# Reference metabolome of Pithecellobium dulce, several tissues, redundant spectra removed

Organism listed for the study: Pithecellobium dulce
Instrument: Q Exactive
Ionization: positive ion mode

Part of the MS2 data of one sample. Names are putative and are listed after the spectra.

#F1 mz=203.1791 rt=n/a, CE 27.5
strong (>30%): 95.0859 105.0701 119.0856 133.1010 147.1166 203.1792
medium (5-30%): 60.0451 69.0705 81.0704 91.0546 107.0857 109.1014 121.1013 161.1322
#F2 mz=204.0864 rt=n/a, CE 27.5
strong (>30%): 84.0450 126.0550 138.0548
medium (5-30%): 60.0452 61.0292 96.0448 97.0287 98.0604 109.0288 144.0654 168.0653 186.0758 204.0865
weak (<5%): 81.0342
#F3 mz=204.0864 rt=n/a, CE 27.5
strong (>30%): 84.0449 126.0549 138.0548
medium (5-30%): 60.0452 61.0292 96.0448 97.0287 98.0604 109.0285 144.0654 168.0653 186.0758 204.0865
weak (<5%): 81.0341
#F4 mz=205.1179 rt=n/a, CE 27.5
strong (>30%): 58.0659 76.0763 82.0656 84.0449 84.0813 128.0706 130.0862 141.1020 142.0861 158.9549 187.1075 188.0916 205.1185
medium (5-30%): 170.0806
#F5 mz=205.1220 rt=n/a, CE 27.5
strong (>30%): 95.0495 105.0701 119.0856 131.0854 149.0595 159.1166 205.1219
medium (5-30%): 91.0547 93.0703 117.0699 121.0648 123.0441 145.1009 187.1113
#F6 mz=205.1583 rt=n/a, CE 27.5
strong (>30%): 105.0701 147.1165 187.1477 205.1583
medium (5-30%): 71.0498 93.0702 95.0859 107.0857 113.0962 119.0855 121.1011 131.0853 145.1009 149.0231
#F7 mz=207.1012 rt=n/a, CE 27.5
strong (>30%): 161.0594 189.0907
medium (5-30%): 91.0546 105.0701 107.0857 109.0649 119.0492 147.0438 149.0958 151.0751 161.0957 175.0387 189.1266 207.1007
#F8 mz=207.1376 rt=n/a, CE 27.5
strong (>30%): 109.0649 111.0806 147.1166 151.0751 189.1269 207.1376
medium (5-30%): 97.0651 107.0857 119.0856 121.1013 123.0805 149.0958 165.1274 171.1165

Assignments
F1 (203.1791): Ion formula C15H23+; adduct and structure open. Confidence 1.00.
Peak assignments: 203.1792 = C15H23+ precursor | 161.1322 = C12H17+ | 147.1166 = C11H15+ | 133.1010 = C10H13+ | 121.1013 = C9H13+ | 119.0856 = C9H11+ | 109.1014 = C8H13+ | 107.0857 = C8H11+ | 105.0701 = C8H9+ | 95.0859 = C7H11+ | 91.0546 = C7H7+ | 81.0704 = C6H9+ | 69.0705 = C5H9+
F2 (204.0864): N-acetylglucosamine, C8H15NO6, [M+H-H2O]+, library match (level 2). SMILES CC(O)=NC1C(O)OC(CO)C(O)C1O Ambiguous: N-Acetyl-D-Mannosamine (CC(=O)NC(C=O)C(O)C(O)C(O)CO) fits too.
Peak assignments: 204.0865 = C8H14NO5+ precursor | 186.0758 = C8H12NO4+ | 168.0653 = C8H10NO3+ | 144.0654 = C6H10NO3+ | 138.0548 = C7H8NO2+ | 126.0550 = C6H8NO2+ | 109.0288 = C6H5O2+ | 98.0604 = C5H8NO+ | 97.0287 = C5H5O2+ | 96.0448 = C5H6NO+ | 84.0450 = C4H6NO+ | 81.0342 = C5H5O+ | 61.0292 = C2H5O2+ | 60.0452 = C2H6NO+
F3 (204.0864): [M+H-H2O]+ of N-acetylglucosamine (C8H15NO6); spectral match. CC(O)=NC1C(O)OC(CO)C(O)C1O The spectrum does not separate it from N-Acetyl-D-Mannosamine (CC(=O)NC(C=O)C(O)C(O)C(O)CO).
Peak assignments: 204.0865 = C8H14NO5+ precursor | 186.0758 = C8H12NO4+ | 168.0653 = C8H10NO3+ | 144.0654 = C6H10NO3+ | 138.0548 = C7H8NO2+ | 126.0549 = C6H8NO2+ | 109.0285 = C6H5O2+ | 98.0604 = C5H8NO+ | 97.0287 = C5H5O2+ | 96.0448 = C5H6NO+ | 84.0449 = C4H6NO+ | 61.0292 = C2H5O2+ | 60.0452 = C2H6NO+
F4 (205.1179): Ion C8H17N2O4+, likely [M+H]+ of C8H16N2O4; structure open. Confidence 0.98.
Peak assignments: 205.1185 = C8H17N2O4+ precursor | 188.0916 = C8H14NO4+ | 187.1075 = C8H15N2O3+ | 170.0806 = C8H12NO3+ | 142.0861 = C7H12NO2+ | 141.1020 = C7H13N2O+ | 130.0862 = C6H12NO2+ | 128.0706 = C6H10NO2+ | 84.0813 = C5H10N+ | 84.0449 = C4H6NO+ | 82.0656 = C5H8N+ | 76.0763 = C3H10NO+ | 58.0659 = C3H8N+
F5 (205.1220): Ion formula C13H17O2+; adduct and structure open.
Possible structures for C13H18O3 [M+H-H2O]+ (probability): Harzianolide, CC=CC=CCC1=C(CC(C)O)C(=O)OC1 0.09 | CC12C=CC3(OO1)C(C)(C)CC=CC3(C)O2 0.04 | none of these 0.87
Peak assignments: 205.1219 = C13H17O2+ precursor | 187.1113 = C13H15O+ | 159.1166 = C12H15+ | 149.0595 = C9H9O2+ | 145.1009 = C11H13+ | 131.0854 = C10H11+ | 123.0441 = C7H7O2+ | 121.0648 = C8H9O+ | 119.0856 = C9H11+ | 117.0699 = C9H9+ | 105.0701 = C8H9+ | 95.0495 = C6H7O+ | 93.0703 = C7H9+ | 91.0547 = C7H7+
F6 (205.1583): Ion formula C14H21O+; adduct and structure open.
Peak assignments: 205.1583 = C14H21O+ precursor | 187.1477 = C14H19+ | 147.1165 = C11H15+ | 145.1009 = C11H13+ | 131.0853 = C10H11+ | 121.1011 = C9H13+ | 119.0855 = C9H11+ | 113.0962 = C7H13O+ | 107.0857 = C8H11+ | 105.0701 = C8H9+ | 95.0859 = C7H11+ | 93.0702 = C7H9+ | 71.0498 = C4H7O+
F7 (207.1012): Ion C12H15O3+, likely [M+H]+ of C12H14O3; structure open.
Possible structures for C12H14O3 [M+H]+ (probability): COc1cc(CCCO)cc2ccoc12 0.43 | none of these 0.57
Peak assignments: 207.1007 = C12H15O3+ precursor | 189.0907 = C12H13O2+ | 161.0957 = C11H13O+ | 161.0594 = C10H9O2+ | 151.0751 = C9H11O2+ | 149.0958 = C10H13O+ | 147.0438 = C9H7O2+ | 119.0492 = C8H7O+ | 109.0649 = C7H9O+ | 107.0857 = C8H11+ | 105.0701 = C8H9+ | 91.0546 = C7H7+
F8 (207.1376): Ion formula C13H19O2+; adduct and structure open. Confidence 1.00.
Peak assignments: 207.1376 = C13H19O2+ precursor | 189.1269 = C13H17O+ | 171.1165 = C13H15+ | 165.1274 = C11H17O+ | 151.0751 = C9H11O2+ | 149.0958 = C10H13O+ | 147.1166 = C11H15+ | 123.0805 = C8H11O+ | 121.1013 = C9H13+ | 119.0856 = C9H11+ | 111.0806 = C7H11O+ | 109.0649 = C7H9O+ | 107.0857 = C8H11+ | 97.0651 = C6H9O+
